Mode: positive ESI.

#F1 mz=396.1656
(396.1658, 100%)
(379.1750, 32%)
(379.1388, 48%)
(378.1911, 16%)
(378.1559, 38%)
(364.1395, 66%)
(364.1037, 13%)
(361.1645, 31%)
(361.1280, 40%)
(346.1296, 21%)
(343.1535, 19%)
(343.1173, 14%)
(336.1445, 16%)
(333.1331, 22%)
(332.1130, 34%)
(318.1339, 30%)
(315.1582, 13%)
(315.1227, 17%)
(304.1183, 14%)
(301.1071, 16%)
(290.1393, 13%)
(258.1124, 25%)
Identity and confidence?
The ion is C19H26NO8+. Eluted at 305 s.
Annotated peaks: 258.1124: C15H16NO3+; 290.1393: C16H20NO4+; 301.1071: C17H17O5+ loss of C2H9NO3; 304.1183: C16H18NO5+ loss of C3H8O3; 315.1227: C18H19O5+ loss of CH7NO3; 318.1339: C17H20NO5+ loss of C2H6O3; 332.1130: C17H18NO6+ loss of C2H8O2; 333.1331: C18H21O6+ loss of CH5NO2; 336.1445: C17H22NO6+ loss of C2H4O2; 343.1173: C19H19O6+ loss of 2 H2O + NH3; 361.1280: C19H21O7+ loss of H2O + NH3; 364.1395: C18H22NO7+ loss of CH4O; 379.1388: C19H23O8+ loss of NH3; 396.1658: precursor

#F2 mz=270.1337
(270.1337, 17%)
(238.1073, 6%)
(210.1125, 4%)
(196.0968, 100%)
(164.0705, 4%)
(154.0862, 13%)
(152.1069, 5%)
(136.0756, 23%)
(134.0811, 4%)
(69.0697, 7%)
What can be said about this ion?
The ion is C13H20NO5+. Eluted at 305 s.
Annotated peaks: 69.0697: C5H9+; 134.0811: C5H12NO3+; 136.0756: C8H10NO+; 152.1069: C9H14NO+; 154.0862: C8H12NO2+; 164.0705: C9H10NO2+; 196.0968: C10H14NO3+ loss of C3H6O2; 210.1125: C11H16NO3+ loss of C2H4O2; 238.1073: C12H16NO4+ loss of CH4O; 270.1337: precursor

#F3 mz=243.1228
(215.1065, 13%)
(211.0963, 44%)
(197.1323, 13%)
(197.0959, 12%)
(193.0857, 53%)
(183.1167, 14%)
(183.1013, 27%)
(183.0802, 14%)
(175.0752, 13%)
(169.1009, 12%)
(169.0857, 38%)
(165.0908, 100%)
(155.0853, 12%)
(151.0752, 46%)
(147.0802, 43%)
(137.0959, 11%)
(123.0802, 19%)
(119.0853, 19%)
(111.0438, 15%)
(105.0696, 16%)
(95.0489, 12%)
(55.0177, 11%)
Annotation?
C12H19O5+; most likely C12H18O5 as [M+H]+. No structure assigned. Eluted at 305 s.
Annotated peaks: 55.0177: C3H3O+; 95.0489: C6H7O+; 105.0696: C8H9+; 111.0438: C6H7O2+; 119.0853: C9H11+; 123.0802: C8H11O+; 137.0959: C9H13O+; 147.0802: C10H11O+ loss of C2H8O4; 151.0752: C9H11O2+ loss of C3H8O3; 165.0908: C10H13O2+ loss of C2H6O3; 169.0857: C9H13O3+ loss of C3H6O2; 175.0752: C11H11O2+ loss of CH8O3; 183.1013: C10H15O3+ loss of C2H4O2; 193.0857: C11H13O3+ loss of CH6O2; 211.0963: C11H15O4+ loss of CH4O

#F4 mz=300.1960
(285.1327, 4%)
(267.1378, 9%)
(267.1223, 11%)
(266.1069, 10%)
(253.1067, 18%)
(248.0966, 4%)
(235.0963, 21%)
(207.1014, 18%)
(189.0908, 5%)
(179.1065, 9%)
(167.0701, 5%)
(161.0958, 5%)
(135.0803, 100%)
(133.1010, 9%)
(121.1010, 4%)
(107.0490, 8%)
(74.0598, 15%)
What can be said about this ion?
C19H26NO2+; most likely C19H25NO2 as [M+H]+. No structure assigned. Eluted at 307 s.
Annotated peaks: 74.0598: C3H8NO+; 107.0490: C7H7O+; 121.1010: C9H13+; 133.1010: C10H13+; 135.0803: C9H11O+; 161.0958: C11H13O+; 179.1065: C11H15O2+; 189.0908: C12H13O2+

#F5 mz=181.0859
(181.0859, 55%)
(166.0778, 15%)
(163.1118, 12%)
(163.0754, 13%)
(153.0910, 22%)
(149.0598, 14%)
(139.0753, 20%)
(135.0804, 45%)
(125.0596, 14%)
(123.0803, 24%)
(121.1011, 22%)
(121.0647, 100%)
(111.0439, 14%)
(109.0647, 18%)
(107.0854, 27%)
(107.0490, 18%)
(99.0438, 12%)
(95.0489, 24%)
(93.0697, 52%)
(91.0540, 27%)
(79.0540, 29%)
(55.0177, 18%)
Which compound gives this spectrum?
The ion is C10H13O3+. Eluted at 307 s.
Annotated peaks: 55.0177: C3H3O+; 79.0540: C6H7+; 91.0540: C7H7+ loss of C3H6O3; 93.0697: C7H9+ loss of C3H4O3; 95.0489: C6H7O+ loss of C4H6O2; 99.0438: C5H7O2+ loss of C5H6O; 107.0490: C7H7O+ loss of C3H6O2; 107.0854: C8H11+ loss of C2H2O3; 109.0647: C7H9O+ loss of C3H4O2; 111.0439: C6H7O2+ loss of C4H6O; 121.0647: C8H9O+ loss of C2H4O2; 123.0803: C8H11O+ loss of C2H2O2; 125.0596: C7H9O2+ loss of C3H4O; 135.0804: C9H11O+ loss of CH2O2; 139.0753: C8H11O2+ loss of C2H2O; 149.0598: C9H9O2+ loss of CH4O; 153.0910: C9H13O2+ loss of CO; 163.0754: C10H11O2+ loss of H2O; 181.0859: precursor

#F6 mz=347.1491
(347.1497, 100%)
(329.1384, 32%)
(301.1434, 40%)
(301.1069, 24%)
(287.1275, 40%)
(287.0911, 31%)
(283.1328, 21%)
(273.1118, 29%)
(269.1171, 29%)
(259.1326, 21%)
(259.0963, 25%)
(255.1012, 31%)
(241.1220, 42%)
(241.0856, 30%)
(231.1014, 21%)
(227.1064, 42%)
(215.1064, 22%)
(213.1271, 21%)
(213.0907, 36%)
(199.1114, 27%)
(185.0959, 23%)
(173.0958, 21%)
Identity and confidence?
The ion is C19H23O6+. Eluted at 308 s.
Annotated peaks: 173.0958: C12H13O+; 185.0959: C13H13O+; 199.1114: C14H15O+; 213.0907: C14H13O2+; 213.1271: C15H17O+; 215.1064: C14H15O2+; 227.1064: C15H15O2+; 231.1014: C14H15O3+; 241.0856: C15H13O3+; 241.1220: C16H17O2+; 255.1012: C16H15O3+ loss of C3H8O3; 259.0963: C15H15O4+ loss of C4H8O2; 259.1326: C16H19O3+ loss of C3H4O3; 269.1171: C17H17O3+ loss of C2H6O3; 273.1118: C16H17O4+ loss of C3H6O2; 283.1328: C18H19O3+ loss of CH2O2 + H2O; 287.0911: C16H15O5+ loss of C3H8O; 287.1275: C17H19O4+ loss of C2H4O2; 301.1069: C17H17O5+ loss of C2H6O; 301.1434: C18H21O4+ loss of CH2O2; 329.1384: C19H21O5+ loss of H2O; 347.1497: precursor

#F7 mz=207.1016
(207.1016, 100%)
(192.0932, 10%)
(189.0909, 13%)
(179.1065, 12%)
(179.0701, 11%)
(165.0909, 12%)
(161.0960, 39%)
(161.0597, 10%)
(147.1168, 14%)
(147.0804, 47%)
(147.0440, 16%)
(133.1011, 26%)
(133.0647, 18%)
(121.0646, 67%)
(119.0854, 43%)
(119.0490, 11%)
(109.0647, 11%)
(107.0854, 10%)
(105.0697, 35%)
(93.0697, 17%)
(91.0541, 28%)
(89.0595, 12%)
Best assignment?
The ion is C12H15O3+. Eluted at 308 s.
Annotated peaks: 91.0541: C7H7+; 93.0697: C7H9+; 105.0697: C8H9+; 107.0854: C8H11+; 109.0647: C7H9O+ loss of C5H6O2; 119.0490: C8H7O+ loss of C4H8O2; 119.0854: C9H11+ loss of C3H4O3; 121.0646: C8H9O+ loss of C4H6O2; 133.0647: C9H9O+ loss of C3H6O2; 133.1011: C10H13+ loss of C2H2O3; 147.0440: C9H7O2+ loss of C3H8O; 147.0804: C10H11O+ loss of C2H4O2; 161.0597: C10H9O2+ loss of C2H6O; 161.0960: C11H13O+ loss of CH2O2; 165.0909: C10H13O2+ loss of C2H2O; 179.0701: C10H11O3+ loss of C2H4; 179.1065: C11H15O2+ loss of CO; 189.0909: C12H13O2+ loss of H2O; 207.1016: precursor

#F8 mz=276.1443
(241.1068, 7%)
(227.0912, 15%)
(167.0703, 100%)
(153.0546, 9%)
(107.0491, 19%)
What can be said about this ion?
C12H22NO6+; most likely C12H18O6 as [M+NH4]+. No structure assigned. Eluted at 310 s.
Annotated peaks: 107.0491: C7H7O+; 167.0703: C9H11O3+; 227.0912: C11H15O5+ loss of CH7NO; 241.1068: C12H17O5+ loss of H2O + NH3

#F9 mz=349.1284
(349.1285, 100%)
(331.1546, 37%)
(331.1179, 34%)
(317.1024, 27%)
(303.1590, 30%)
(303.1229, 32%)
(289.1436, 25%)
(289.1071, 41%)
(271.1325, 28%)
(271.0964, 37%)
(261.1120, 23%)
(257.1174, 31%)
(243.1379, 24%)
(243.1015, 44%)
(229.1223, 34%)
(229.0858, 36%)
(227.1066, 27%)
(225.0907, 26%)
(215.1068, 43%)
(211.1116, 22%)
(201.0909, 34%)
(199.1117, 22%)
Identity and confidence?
The ion is C18H21O7+. Eluted at 311 s.
Annotated peaks: 199.1117: C14H15O+; 201.0909: C13H13O2+; 211.1116: C15H15O+; 215.1068: C14H15O2+; 225.0907: C15H13O2+; 227.1066: C15H15O2+; 229.0858: C14H13O3+; 229.1223: C15H17O2+; 243.1015: C15H15O3+; 243.1379: C16H19O2+; 257.1174: C16H17O3+ loss of C2H4O4; 261.1120: C15H17O4+ loss of C3H4O3; 271.0964: C16H15O4+ loss of C2H6O3; 271.1325: C17H19O3+ loss of CH2O4; 289.1071: C16H17O5+ loss of C2H4O2; 303.1229: C17H19O5+ loss of CH2O2; 317.1024: C17H17O6+ loss of CH4O; 331.1179: C18H19O6+ loss of H2O; 349.1285: precursor

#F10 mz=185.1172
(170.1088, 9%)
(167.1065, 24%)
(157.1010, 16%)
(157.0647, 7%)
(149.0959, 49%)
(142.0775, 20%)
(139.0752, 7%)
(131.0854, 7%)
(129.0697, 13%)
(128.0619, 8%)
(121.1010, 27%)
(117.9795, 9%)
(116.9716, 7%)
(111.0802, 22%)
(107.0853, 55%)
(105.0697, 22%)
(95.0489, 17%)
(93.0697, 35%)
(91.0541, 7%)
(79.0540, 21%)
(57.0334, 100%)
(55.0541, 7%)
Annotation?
The ion is C10H17O3+. Eluted at 312 s.
Annotated peaks: 55.0541: C4H7+; 57.0334: C3H5O+; 79.0540: C6H7+; 91.0541: C7H7+ loss of C3H10O3; 93.0697: C7H9+ loss of C3H8O3; 95.0489: C6H7O+ loss of C4H10O2; 105.0697: C8H9+ loss of C2H8O3; 107.0853: C8H11+ loss of C2H6O3; 111.0802: C7H11O+ loss of C3H6O2; 121.1010: C9H13+ loss of CH2O2 + H2O; 131.0854: C10H11+ loss of 3 H2O; 139.0752: C8H11O2+ loss of C2H6O; 149.0959: C10H13O+ loss of 2 H2O; 167.1065: C10H15O2+ loss of H2O

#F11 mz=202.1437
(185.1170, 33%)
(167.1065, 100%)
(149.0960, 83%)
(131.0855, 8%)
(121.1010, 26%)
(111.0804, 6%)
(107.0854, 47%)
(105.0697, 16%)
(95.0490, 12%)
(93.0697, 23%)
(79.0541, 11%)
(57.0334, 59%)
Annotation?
C10H20NO3+; most likely C10H16O3 as [M+NH4]+. No structure assigned. Likely class: Lactones. Eluted at 312 s.
Annotated peaks: 57.0334: C3H5O+; 79.0541: C6H7+; 93.0697: C7H9+; 95.0490: C6H7O+; 105.0697: C8H9+ loss of C2H11NO3; 107.0854: C8H11+ loss of C2H9NO3; 111.0804: C7H11O+ loss of C3H9NO2; 121.1010: C9H13+ loss of CH7NO3; 131.0855: C10H11+ loss of H9NO3; 149.0960: C10H13O+ loss of 2 H2O + NH3; 167.1065: C10H15O2+ loss of H2O + NH3; 185.1170: C10H17O3+ loss of NH3
Structure candidates for C10H16O3 [M+NH4]+, most likely first: 0.17 CC(=O)CCCCC1CCC(=O)O1 (in silico); 0.03 CC(=O)CCC1CC(=O)OC1(C)C; 0.03 6,6-dimethyl-5-(2-oxopropyl)oxan-2-one, CC(=O)CC1CCC(=O)OC1(C)C; 0.77 something else

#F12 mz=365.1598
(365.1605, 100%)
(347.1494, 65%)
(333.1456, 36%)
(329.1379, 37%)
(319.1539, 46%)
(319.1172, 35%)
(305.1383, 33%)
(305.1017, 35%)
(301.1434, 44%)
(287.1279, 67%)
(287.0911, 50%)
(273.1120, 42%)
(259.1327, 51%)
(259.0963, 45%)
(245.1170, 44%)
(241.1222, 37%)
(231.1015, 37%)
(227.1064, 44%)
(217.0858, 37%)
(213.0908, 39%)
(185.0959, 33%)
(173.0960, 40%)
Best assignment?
The ion is C19H25O7+. Eluted at 313 s.
Annotated peaks: 173.0960: C12H13O+; 185.0959: C13H13O+; 213.0908: C14H13O2+; 217.0858: C13H13O3+; 227.1064: C15H15O2+; 231.1015: C14H15O3+; 241.1222: C16H17O2+; 245.1170: C15H17O3+; 259.0963: C15H15O4+; 259.1327: C16H19O3+; 273.1120: C16H17O4+ loss of C3H8O3; 287.0911: C16H15O5+ loss of C3H10O2; 287.1279: C17H19O4+ loss of C2H6O3; 301.1434: C18H21O4+ loss of CH2O2 + H2O; 305.1017: C16H17O6+ loss of C3H8O; 305.1383: C17H21O5+ loss of C2H4O2; 319.1172: C17H19O6+ loss of C2H6O; 319.1539: C18H23O5+ loss of CH2O2; 329.1379: C19H21O5+ loss of 2 H2O; 347.1494: C19H23O6+ loss of H2O; 365.1605: precursor

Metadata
Acquired on: Orbitrap Fusion Lumos
Method: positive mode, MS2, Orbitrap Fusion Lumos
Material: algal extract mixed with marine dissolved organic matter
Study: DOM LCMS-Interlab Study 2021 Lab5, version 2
